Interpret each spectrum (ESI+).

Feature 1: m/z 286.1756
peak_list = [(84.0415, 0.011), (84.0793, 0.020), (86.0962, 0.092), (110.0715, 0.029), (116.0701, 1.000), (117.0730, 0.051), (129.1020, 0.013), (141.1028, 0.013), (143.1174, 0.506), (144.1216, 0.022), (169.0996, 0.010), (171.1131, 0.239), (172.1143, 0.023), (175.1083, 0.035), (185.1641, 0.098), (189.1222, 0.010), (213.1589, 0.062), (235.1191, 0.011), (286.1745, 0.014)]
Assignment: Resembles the [M+H]+ spectrum of Valylproline (CC(C)C(N)C(=O)N1CCCC1C(=O)O, m/z 215.1390); the precursor differs by +C3H5NO. So [M+H]+ of C13H23N3O4. Treat the relationship as a lead only. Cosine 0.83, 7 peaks. Elutes at 0.6 min.
Peak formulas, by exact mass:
- 286.1745 = C13H24N3O4+ precursor
- 189.1222 = C8H17N2O3+
- 143.1174 = C7H15N2O+
- 141.1028 = C7H13N2O+
- 129.1020 = C6H13N2O+
- 116.0701 = C5H10NO2+
- 86.0962 = C5H12N+
- 84.0793 = C5H10N+

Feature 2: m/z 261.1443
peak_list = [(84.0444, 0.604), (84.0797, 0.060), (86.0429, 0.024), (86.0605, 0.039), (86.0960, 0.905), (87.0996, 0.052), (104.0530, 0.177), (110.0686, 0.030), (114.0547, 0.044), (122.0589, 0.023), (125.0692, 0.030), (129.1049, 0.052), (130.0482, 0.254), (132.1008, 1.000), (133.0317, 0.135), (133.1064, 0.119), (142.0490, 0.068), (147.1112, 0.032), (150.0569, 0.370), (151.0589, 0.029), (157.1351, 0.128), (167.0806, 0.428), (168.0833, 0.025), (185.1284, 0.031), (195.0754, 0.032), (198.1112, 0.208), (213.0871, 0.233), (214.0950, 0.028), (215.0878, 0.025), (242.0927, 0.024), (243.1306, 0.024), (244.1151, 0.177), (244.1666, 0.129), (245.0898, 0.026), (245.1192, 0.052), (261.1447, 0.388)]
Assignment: Level 3: C11H20N2O5 | [M+H]+ | gamma-Glutamylleucine or isomer | CC(C)CC(NC(=O)CCC(N)C(=O)O)C(=O)O. Belongs to Organic acids and derivatives > Carboxylic acids and derivatives. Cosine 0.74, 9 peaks. Elutes at 1.0 min.
Peak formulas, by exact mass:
- 261.1447 = C11H21N2O5+ precursor
- 198.1112 = C10H16NO3+
- 142.0490 = C6H8NO3+
- 132.1008 = C6H14NO2+
- 86.0960 = C5H12N+
- 86.0605 = C4H8NO+
- 84.0444 = C4H6NO+

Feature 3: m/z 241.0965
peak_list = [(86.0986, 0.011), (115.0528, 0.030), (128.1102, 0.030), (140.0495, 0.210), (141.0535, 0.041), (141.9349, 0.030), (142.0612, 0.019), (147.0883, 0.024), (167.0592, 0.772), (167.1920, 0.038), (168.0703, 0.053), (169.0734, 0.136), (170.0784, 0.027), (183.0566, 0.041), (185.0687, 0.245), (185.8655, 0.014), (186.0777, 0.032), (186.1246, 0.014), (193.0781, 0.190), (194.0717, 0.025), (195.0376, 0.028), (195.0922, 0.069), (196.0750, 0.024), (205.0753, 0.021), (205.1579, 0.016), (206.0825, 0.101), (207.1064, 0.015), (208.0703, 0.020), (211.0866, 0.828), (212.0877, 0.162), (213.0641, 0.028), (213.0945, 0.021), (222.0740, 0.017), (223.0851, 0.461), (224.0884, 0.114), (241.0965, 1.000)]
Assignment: C14H13N2O2+; most likely C14H12N2O2 as [M+H]+. No structure assigned. (p = 0.98). Elutes at 3.0 min.
Peak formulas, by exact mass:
- 241.0965 = C14H13N2O2+ precursor
- 223.0851 = C14H11N2O+
- 211.0866 = C13H11N2O+
- 206.0825 = C14H10N2+•
- 195.0922 = C13H11N2+
- 167.0592 = C11H7N2+
- 140.0495 = C10H6N+
Ranked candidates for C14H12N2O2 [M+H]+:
- 3-hydroxy-1-(9H-pyrido[3,4-b]indol-1-yl)propan-1-one, O=C(CCO)c1nccc2c1[nH]c1ccccc12 (in silico): 0.19
- none of these: 0.81

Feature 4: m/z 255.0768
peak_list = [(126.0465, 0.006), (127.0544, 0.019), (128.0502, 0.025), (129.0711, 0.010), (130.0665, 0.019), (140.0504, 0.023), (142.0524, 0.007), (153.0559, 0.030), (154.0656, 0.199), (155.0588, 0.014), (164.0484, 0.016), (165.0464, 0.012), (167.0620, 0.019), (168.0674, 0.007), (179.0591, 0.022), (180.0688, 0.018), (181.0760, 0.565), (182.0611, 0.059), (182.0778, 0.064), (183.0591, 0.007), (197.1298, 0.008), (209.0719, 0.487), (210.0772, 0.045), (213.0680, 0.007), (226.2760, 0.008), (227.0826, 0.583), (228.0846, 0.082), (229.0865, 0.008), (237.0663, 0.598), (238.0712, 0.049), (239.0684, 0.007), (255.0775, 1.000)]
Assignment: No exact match. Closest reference: 3-(9H-pyrido(3,4-b)indol-1-yl)propanoic acid, O=C(O)CCc1nccc2c1[nH]c1ccccc12 ([M+H]+ 241.0972), shifted by +13.9793 (+O -H2). Ion C14H11N2O3+, neutral C14H10N2O3. The scaffold is a hypothesis. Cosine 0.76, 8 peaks. Elutes at 3.2 min.
Peak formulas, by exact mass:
- 255.0775 = C14H11N2O3+ precursor
- 237.0663 = C14H9N2O2+
- 209.0719 = C13H9N2O+
- 181.0760 = C12H9N2+
- 155.0588 = C10H7N2+
- 154.0656 = C11H8N+

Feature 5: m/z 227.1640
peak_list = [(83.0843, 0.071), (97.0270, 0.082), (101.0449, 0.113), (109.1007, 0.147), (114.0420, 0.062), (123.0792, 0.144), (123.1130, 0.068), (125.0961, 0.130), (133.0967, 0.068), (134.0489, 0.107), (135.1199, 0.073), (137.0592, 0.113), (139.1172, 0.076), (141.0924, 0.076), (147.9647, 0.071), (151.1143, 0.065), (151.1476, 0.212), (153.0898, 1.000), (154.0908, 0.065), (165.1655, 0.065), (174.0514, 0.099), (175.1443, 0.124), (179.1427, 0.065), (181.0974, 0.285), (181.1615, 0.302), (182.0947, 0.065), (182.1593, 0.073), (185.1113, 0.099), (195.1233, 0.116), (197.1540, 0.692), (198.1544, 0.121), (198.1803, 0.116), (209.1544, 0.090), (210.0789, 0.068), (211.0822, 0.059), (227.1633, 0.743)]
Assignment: Composition C13H23O3+; not identified further. (p = 0.98). Elutes at 3.4 min.
Peak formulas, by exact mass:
- 227.1633 = C13H23O3+ precursor
- 209.1544 = C13H21O2+
- 197.1540 = C12H21O2+
- 179.1427 = C12H19O+
- 153.0898 = C9H13O2+
- 151.1476 = C11H19+
- 125.0961 = C8H13O+
- 123.0792 = C8H11O+
- 109.1007 = C8H13+
- 97.0270 = C5H5O2+
- 83.0843 = C6H11+

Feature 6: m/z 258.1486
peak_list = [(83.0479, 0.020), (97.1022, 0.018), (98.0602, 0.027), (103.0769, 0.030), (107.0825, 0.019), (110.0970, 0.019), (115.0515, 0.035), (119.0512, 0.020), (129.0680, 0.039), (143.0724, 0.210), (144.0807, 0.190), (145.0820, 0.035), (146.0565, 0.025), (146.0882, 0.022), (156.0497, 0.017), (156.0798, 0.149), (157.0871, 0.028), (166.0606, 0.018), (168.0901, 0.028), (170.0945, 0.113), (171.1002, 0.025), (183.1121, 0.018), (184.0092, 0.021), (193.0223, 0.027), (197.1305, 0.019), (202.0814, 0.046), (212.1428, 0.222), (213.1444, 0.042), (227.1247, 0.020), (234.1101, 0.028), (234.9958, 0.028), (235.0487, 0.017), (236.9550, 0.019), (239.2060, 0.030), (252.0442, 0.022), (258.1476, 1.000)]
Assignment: C16H20NO2+; most likely C16H19NO2 as [M+H]+. No structure assigned. (p = 0.91). Elutes at 4.2 min.
Peak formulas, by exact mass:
- 258.1476 = C16H20NO2+ precursor
- 212.1428 = C15H18N+
- 197.1305 = C15H17+
- 157.0871 = C11H11N+•
- 156.0798 = C11H10N+
- 144.0807 = C10H10N+
- 143.0724 = C10H9N+•
- 110.0970 = C7H12N+
- 98.0602 = C5H8NO+
- 83.0479 = C5H7O+
Ranked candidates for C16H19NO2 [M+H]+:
- 4-methyl-2-(naphthalen-2-ylamino)pentanoic acid, CC(C)CC(Nc1ccc2ccccc2c1)C(=O)O: 0.09
- 4-methyl-2-(naphthalen-1-ylamino)pentanoic acid, CC(C)CC(Nc1cccc2ccccc12)C(=O)O: 0.03
- none of these: 0.88

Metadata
Source given for the study: Homo sapiens
Acquired on: maXis
Study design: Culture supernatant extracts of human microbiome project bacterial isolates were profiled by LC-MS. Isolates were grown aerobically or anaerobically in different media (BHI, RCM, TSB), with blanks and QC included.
Medium: tryptic soy broth
Strain: Bacteroides vulgatus CL09T03C04
Material: culture supernatant
Method: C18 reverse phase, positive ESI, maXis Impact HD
Setting: anaerobic
Extract: SPE, 100% methanol elution
Study: HMP cultures full set
MassIVE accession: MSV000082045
